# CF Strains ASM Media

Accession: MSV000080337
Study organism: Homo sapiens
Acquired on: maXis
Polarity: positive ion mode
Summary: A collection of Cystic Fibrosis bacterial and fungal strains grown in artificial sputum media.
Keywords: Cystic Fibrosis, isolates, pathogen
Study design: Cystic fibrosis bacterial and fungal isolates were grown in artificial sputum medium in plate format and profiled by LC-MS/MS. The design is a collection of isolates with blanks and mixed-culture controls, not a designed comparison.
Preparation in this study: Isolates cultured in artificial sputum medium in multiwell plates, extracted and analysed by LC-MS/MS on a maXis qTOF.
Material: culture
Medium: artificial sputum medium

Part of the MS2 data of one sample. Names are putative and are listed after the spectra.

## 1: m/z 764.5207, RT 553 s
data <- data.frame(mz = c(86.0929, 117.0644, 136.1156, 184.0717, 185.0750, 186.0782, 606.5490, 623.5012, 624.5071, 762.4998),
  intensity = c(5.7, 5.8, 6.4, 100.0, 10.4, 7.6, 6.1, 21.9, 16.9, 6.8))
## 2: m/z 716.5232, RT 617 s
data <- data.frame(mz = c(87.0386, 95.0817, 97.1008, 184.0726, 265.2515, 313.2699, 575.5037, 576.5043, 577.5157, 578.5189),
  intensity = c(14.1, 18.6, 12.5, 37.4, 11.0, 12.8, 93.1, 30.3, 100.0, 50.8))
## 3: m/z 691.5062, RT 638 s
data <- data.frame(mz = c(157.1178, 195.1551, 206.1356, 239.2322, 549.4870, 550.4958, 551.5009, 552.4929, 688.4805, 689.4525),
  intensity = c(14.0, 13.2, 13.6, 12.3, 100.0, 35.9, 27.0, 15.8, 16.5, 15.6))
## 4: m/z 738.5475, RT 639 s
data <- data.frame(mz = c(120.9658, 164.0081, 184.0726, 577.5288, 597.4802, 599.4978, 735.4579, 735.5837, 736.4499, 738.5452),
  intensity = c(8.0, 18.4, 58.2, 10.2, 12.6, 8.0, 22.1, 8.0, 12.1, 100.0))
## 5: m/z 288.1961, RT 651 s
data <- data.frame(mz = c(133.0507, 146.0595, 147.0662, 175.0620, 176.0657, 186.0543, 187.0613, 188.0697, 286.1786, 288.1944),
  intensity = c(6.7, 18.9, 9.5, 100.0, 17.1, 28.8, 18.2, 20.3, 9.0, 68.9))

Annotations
1 (764.5207): Ion formula C43H75NO8P+; adduct and structure open.
Annotated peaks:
- 606.5490 C38H72NO4+
- 624.5071 C37H71NO4P+
2 (716.5232): Ion formula C39H75NO8P+; adduct and structure open. Class: Glycerophospholipids.
Annotated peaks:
- 97.1008 C7H13+
- 184.0726 C5H15NO4P+
- 265.2515 C18H33O+
- 575.5037 C37H67O4+
3 (691.5062): No confident match or formula.
4 (738.5475): ether phosphatidylcholine; PC O-34:5; C42H76NO7P; [M+H]+. Only the total of carbons and double bonds is known.
Annotated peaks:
- 184.0726 C5H15NO4P+
- 738.5452 C42H77NO7P+ precursor
5 (288.1961): Ion formula C18H26NO2+; adduct and structure open.
Annotated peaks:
- 146.0595 C9H8NO+
- 188.0697 C11H10NO2+
- 288.1944 C18H26NO2+ precursor
